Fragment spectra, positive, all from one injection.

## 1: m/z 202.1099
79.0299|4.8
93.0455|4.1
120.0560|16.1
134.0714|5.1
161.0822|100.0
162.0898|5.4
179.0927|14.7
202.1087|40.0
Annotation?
Composition C10H12N5+; not identified further. Confidence 0.99. It comes off at 5186 s.
Annotated peaks: 202.1087 C10H12N5+ (precursor); 161.0822 C8H9N4+ loss of C2H3N; 134.0714 C7H8N3+ loss of C3H4N2; 120.0560 C6H6N3+ loss of C4H6N2; 93.0455 C5H5N2+ loss of C5H7N3; 79.0299 C4H3N2+ loss of C6H9N3

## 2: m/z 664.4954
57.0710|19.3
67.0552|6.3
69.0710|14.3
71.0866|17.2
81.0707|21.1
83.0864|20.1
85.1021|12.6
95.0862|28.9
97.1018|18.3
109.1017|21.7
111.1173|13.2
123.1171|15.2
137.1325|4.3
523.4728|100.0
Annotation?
[M+H]+ of PE 30:0, C35H70NO8P (rule-based lipid annotation). It comes off at 5188 s.
Annotated peaks: 137.1325 C10H17+; 123.1171 C9H15+; 111.1173 C8H15+; 109.1017 C8H13+; 97.1018 C7H13+; 95.0862 C7H11+; 85.1021 C6H13+; 83.0864 C6H11+; 81.0707 C6H9+; 71.0866 C5H11+; 69.0710 C5H9+; 67.0552 C5H7+; 57.0710 C4H9+

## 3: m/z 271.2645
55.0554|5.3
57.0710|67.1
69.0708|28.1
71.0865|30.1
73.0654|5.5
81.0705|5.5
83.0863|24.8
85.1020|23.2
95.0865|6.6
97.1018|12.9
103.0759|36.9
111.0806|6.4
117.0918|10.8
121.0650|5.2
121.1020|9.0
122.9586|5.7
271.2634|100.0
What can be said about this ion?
Ion C17H35O2+, likely [M+H]+ of C17H34O2; structure open. Likely class: Fatty Acyls. Confidence 0.96. It comes off at 5188 s.
Annotated peaks: 271.2634 C17H35O2+ (precursor); 121.1020 C9H13+ loss of C8H22O2; 117.0918 C6H13O2+ loss of C11H22; 111.0806 C7H11O+ loss of C10H24O; 103.0759 C5H11O2+ loss of C12H24; 97.1018 C7H13+ loss of C10H22O2; 95.0865 C7H11+ loss of C10H24O2; 85.1020 C6H13+ loss of C11H22O2; 83.0863 C6H11+ loss of C11H24O2; 81.0705 C6H9+ loss of C11H26O2; 73.0654 C4H9O+ loss of C13H26O; 71.0865 C5H11+; 69.0708 C5H9+; 57.0710 C4H9+; 55.0554 C4H7+
Structure candidates for C17H34O2 [M+H]+, most likely first: Methyl hexadecanoate, CCCCCCCCCCCCCCCC(=O)OC, p=0.37; not listed, p=0.63

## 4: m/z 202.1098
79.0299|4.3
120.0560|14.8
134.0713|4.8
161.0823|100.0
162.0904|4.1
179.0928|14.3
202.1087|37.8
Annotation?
Composition C10H12N5+; not identified further. Confidence 0.99. It comes off at 5188 s.
Annotated peaks: 202.1087 C10H12N5+ (precursor); 161.0823 C8H9N4+ loss of C2H3N; 134.0713 C7H8N3+ loss of C3H4N2; 120.0560 C6H6N3+ loss of C4H6N2; 79.0299 C4H3N2+ loss of C6H9N3

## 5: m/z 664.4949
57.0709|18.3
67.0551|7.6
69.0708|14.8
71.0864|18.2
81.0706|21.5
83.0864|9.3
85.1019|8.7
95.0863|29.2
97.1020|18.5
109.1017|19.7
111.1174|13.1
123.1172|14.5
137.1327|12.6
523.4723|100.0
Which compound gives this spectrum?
Level 3: PE 30:0 | C35H70NO8P | [M+H]+. Only the total of carbons and double bonds is known. It comes off at 5189 s.
Annotated peaks: 137.1327 C10H17+; 123.1172 C9H15+; 111.1174 C8H15+; 109.1017 C8H13+; 97.1020 C7H13+; 95.0863 C7H11+; 85.1019 C6H13+; 83.0864 C6H11+; 81.0706 C6H9+; 71.0864 C5H11+; 69.0708 C5H9+; 67.0551 C5H7+; 57.0709 C4H9+

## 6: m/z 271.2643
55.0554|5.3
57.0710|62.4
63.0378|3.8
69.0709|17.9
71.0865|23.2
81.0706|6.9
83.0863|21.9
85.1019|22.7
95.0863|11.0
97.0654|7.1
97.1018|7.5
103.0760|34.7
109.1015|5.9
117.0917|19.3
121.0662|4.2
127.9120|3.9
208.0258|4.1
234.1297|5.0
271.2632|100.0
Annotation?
Ion C17H35O2+, likely [M+H]+ of C17H34O2; structure open. Likely class: Fatty Acyls. Confidence 0.97. It comes off at 5189 s.
Annotated peaks: 271.2632 C17H35O2+ (precursor); 117.0917 C6H13O2+ loss of C11H22; 109.1015 C8H13+ loss of C9H22O2; 103.0760 C5H11O2+ loss of C12H24; 97.1018 C7H13+ loss of C10H22O2; 97.0654 C6H9O+ loss of C11H26O; 95.0863 C7H11+ loss of C10H24O2; 85.1019 C6H13+ loss of C11H22O2; 83.0863 C6H11+ loss of C11H24O2; 81.0706 C6H9+ loss of C11H26O2; 71.0865 C5H11+; 69.0709 C5H9+; 57.0710 C4H9+; 55.0554 C4H7+

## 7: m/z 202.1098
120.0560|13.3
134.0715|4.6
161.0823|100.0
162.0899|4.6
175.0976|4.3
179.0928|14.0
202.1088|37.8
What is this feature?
Composition C10H12N5+; not identified further. Confidence 0.99. It comes off at 5189 s.
Annotated peaks: 202.1088 C10H12N5+ (precursor); 161.0823 C8H9N4+ loss of C2H3N; 134.0715 C7H8N3+ loss of C3H4N2; 120.0560 C6H6N3+ loss of C4H6N2

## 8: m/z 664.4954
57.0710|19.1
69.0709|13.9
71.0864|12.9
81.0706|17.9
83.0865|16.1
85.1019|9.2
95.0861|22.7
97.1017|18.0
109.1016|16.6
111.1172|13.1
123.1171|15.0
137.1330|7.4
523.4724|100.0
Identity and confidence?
Lipid: PE 30:0 (C35H70NO8P, [M+H]+). It comes off at 5191 s.
Annotated peaks: 137.1330 C10H17+; 123.1171 C9H15+; 111.1172 C8H15+; 109.1016 C8H13+; 97.1017 C7H13+; 95.0861 C7H11+; 85.1019 C6H13+; 83.0865 C6H11+; 81.0706 C6H9+; 71.0864 C5H11+; 69.0709 C5H9+; 57.0710 C4H9+

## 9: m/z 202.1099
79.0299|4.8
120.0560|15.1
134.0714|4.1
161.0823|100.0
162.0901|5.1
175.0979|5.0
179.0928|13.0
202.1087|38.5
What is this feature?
Composition C10H12N5+; not identified further. Confidence 0.99. It comes off at 5191 s.
Annotated peaks: 202.1087 C10H12N5+ (precursor); 175.0979 C9H11N4+ loss of HCN; 161.0823 C8H9N4+ loss of C2H3N; 134.0714 C7H8N3+ loss of C3H4N2; 120.0560 C6H6N3+ loss of C4H6N2; 79.0299 C4H3N2+ loss of C6H9N3

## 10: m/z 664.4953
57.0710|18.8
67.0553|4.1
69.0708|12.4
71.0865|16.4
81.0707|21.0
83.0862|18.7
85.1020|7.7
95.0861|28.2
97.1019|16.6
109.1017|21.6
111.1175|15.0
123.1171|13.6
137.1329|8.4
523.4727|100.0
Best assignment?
[M+H]+ of PE 30:0, C35H70NO8P (rule-based lipid annotation). Sum composition; the individual chains are not resolved. It comes off at 5192 s.
Annotated peaks: 137.1329 C10H17+; 123.1171 C9H15+; 111.1175 C8H15+; 109.1017 C8H13+; 97.1019 C7H13+; 95.0861 C7H11+; 85.1020 C6H13+; 83.0862 C6H11+; 81.0707 C6H9+; 71.0865 C5H11+; 69.0708 C5H9+; 67.0553 C5H7+; 57.0710 C4H9+

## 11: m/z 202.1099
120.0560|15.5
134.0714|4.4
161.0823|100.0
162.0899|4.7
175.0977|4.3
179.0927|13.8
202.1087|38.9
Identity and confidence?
Composition C10H12N5+; not identified further. Confidence 0.99. It comes off at 5192 s.
Annotated peaks: 202.1087 C10H12N5+ (precursor); 161.0823 C8H9N4+ loss of C2H3N; 134.0714 C7H8N3+ loss of C3H4N2; 120.0560 C6H6N3+ loss of C4H6N2

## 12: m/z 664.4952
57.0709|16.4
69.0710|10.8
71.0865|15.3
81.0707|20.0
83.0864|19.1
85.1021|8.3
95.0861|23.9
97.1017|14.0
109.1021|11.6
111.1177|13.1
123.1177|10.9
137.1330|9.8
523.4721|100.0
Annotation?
Lipid: PE 30:0 (C35H70NO8P, [M+H]+). It comes off at 5194 s.
Annotated peaks: 137.1330 C10H17+; 123.1177 C9H15+; 111.1177 C8H15+; 109.1021 C8H13+; 97.1017 C7H13+; 95.0861 C7H11+; 85.1021 C6H13+; 83.0864 C6H11+; 81.0707 C6H9+; 71.0865 C5H11+; 69.0710 C5H9+; 57.0709 C4H9+

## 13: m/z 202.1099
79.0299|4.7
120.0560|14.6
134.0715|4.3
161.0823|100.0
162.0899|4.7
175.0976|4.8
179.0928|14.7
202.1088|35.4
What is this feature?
Composition C10H12N5+; not identified further. Confidence 0.99. It comes off at 5194 s.
Annotated peaks: 202.1088 C10H12N5+ (precursor); 161.0823 C8H9N4+ loss of C2H3N; 134.0715 C7H8N3+ loss of C3H4N2; 120.0560 C6H6N3+ loss of C4H6N2; 79.0299 C4H3N2+ loss of C6H9N3

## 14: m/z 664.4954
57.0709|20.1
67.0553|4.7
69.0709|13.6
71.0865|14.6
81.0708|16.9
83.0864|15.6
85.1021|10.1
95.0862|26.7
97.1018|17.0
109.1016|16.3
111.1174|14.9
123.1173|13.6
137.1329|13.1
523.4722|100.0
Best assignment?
Fragments are those of a phosphatidylethanolamine. Mass fits PE 30:0, C35H70NO8P, as [M+H]+. It comes off at 5195 s.
Annotated peaks: 137.1329 C10H17+; 123.1173 C9H15+; 111.1174 C8H15+; 109.1016 C8H13+; 97.1018 C7H13+; 95.0862 C7H11+; 85.1021 C6H13+; 83.0864 C6H11+; 81.0708 C6H9+; 71.0865 C5H11+; 69.0709 C5H9+; 67.0553 C5H7+; 57.0709 C4H9+

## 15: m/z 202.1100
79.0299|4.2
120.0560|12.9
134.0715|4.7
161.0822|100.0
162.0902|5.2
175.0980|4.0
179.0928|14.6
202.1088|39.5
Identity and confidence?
Composition C10H12N5+; not identified further. Confidence 0.99. It comes off at 5195 s.
Annotated peaks: 202.1088 C10H12N5+ (precursor); 175.0980 C9H11N4+ loss of HCN; 161.0822 C8H9N4+ loss of C2H3N; 134.0715 C7H8N3+ loss of C3H4N2; 120.0560 C6H6N3+ loss of C4H6N2; 79.0299 C4H3N2+ loss of C6H9N3

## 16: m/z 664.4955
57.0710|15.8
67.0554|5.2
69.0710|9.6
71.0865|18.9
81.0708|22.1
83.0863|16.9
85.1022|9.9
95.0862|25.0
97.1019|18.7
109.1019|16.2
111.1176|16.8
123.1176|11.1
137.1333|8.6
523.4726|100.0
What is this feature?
Level 3: PE 30:0 | C35H70NO8P | [M+H]+. Only the total of carbons and double bonds is known. It comes off at 5197 s.
Annotated peaks: 137.1333 C10H17+; 123.1176 C9H15+; 111.1176 C8H15+; 109.1019 C8H13+; 97.1019 C7H13+; 95.0862 C7H11+; 85.1022 C6H13+; 83.0863 C6H11+; 81.0708 C6H9+; 71.0865 C5H11+; 69.0710 C5H9+; 67.0554 C5H7+; 57.0710 C4H9+

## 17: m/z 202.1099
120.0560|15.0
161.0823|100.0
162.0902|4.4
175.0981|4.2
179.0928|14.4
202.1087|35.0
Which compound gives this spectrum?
Composition C10H12N5+; not identified further. Confidence 0.99. It comes off at 5197 s.
Annotated peaks: 202.1087 C10H12N5+ (precursor); 175.0981 C9H11N4+ loss of HCN; 161.0823 C8H9N4+ loss of C2H3N; 120.0560 C6H6N3+ loss of C4H6N2

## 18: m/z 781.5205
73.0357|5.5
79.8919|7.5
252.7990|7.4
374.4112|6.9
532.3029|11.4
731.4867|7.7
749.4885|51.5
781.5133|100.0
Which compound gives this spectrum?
Unassigned. It comes off at 5197 s.

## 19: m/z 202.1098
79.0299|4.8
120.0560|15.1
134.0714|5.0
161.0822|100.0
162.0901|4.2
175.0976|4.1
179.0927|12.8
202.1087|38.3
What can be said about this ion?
Composition C10H12N5+; not identified further. Confidence 0.99. It comes off at 5198 s.
Annotated peaks: 202.1087 C10H12N5+ (precursor); 161.0822 C8H9N4+ loss of C2H3N; 134.0714 C7H8N3+ loss of C3H4N2; 120.0560 C6H6N3+ loss of C4H6N2; 79.0299 C4H3N2+ loss of C6H9N3

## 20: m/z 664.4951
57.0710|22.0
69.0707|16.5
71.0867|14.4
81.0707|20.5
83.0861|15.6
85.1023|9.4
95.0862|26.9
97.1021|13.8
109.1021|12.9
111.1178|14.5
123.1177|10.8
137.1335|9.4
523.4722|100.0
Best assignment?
Fragments are those of a phosphatidylethanolamine. Mass fits PE 30:0, C35H70NO8P, as [M+H]+. It comes off at 5200 s.
Annotated peaks: 137.1335 C10H17+; 123.1177 C9H15+; 111.1178 C8H15+; 109.1021 C8H13+; 97.1021 C7H13+; 95.0862 C7H11+; 85.1023 C6H13+; 83.0861 C6H11+; 81.0707 C6H9+; 71.0867 C5H11+; 69.0707 C5H9+; 57.0710 C4H9+

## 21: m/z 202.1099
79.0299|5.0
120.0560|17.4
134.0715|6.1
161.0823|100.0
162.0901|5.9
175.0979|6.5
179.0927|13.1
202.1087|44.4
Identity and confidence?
Composition C10H12N5+; not identified further. Confidence 0.99. It comes off at 5200 s.
Annotated peaks: 202.1087 C10H12N5+ (precursor); 175.0979 C9H11N4+ loss of HCN; 161.0823 C8H9N4+ loss of C2H3N; 134.0715 C7H8N3+ loss of C3H4N2; 120.0560 C6H6N3+ loss of C4H6N2; 79.0299 C4H3N2+ loss of C6H9N3

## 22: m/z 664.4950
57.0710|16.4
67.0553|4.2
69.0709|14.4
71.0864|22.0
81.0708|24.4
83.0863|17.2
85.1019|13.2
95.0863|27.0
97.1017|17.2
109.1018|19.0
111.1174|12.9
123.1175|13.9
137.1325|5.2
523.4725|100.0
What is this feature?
PE 30:0, C35H70NO8P, [M+H]+; phosphatidylethanolamine by its class-specific fragments. It comes off at 5201 s.
Annotated peaks: 137.1325 C10H17+; 123.1175 C9H15+; 111.1174 C8H15+; 109.1018 C8H13+; 97.1017 C7H13+; 95.0863 C7H11+; 85.1019 C6H13+; 83.0863 C6H11+; 81.0708 C6H9+; 71.0864 C5H11+; 69.0709 C5H9+; 67.0553 C5H7+; 57.0710 C4H9+

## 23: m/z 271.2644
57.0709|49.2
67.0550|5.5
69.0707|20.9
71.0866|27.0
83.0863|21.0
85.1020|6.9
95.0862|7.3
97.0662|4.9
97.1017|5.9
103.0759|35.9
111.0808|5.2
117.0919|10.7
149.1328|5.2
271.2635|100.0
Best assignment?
Ion C17H35O2+, likely [M+H]+ of C17H34O2; structure open. Likely class: Fatty Acyls. Confidence 0.95. It comes off at 5201 s.
Annotated peaks: 271.2635 C17H35O2+ (precursor); 149.1328 C11H17+ loss of C6H18O2; 117.0919 C6H13O2+ loss of C11H22; 111.0808 C7H11O+ loss of C10H24O; 103.0759 C5H11O2+ loss of C12H24; 97.1017 C7H13+ loss of C10H22O2; 97.0662 C6H9O+ loss of C11H26O; 95.0862 C7H11+ loss of C10H24O2; 85.1020 C6H13+ loss of C11H22O2; 83.0863 C6H11+ loss of C11H24O2; 71.0866 C5H11+; 69.0707 C5H9+; 67.0550 C5H7+; 57.0709 C4H9+
Structure candidates for C17H34O2 [M+H]+, most likely first: Methyl hexadecanoate, CCCCCCCCCCCCCCCC(=O)OC, p=0.37; not listed, p=0.63

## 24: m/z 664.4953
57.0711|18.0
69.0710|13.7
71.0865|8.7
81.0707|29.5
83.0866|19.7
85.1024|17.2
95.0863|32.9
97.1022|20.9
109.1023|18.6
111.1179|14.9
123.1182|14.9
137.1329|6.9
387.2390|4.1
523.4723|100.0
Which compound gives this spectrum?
[M+H]+ of PE 30:0, C35H70NO8P (rule-based lipid annotation). Sum composition; the individual chains are not resolved. It comes off at 5203 s.
Annotated peaks: 137.1329 C10H17+; 123.1182 C9H15+; 111.1179 C8H15+; 109.1023 C8H13+; 97.1022 C7H13+; 95.0863 C7H11+; 85.1024 C6H13+; 83.0866 C6H11+; 81.0707 C6H9+; 71.0865 C5H11+; 69.0710 C5H9+; 57.0711 C4H9+

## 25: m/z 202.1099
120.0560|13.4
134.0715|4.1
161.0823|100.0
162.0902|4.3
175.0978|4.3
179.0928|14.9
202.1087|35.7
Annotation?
Composition C10H12N5+; not identified further. Confidence 0.99. It comes off at 5203 s.
Annotated peaks: 202.1087 C10H12N5+ (precursor); 161.0823 C8H9N4+ loss of C2H3N; 134.0715 C7H8N3+ loss of C3H4N2; 120.0560 C6H6N3+ loss of C4H6N2

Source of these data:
Organism: Streptomyces coelicolor
Mass spectrometer: Diones UltiMate 3000
Preparation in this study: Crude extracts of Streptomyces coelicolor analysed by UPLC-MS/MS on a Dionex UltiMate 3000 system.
Title: Streptomyces data August 2019
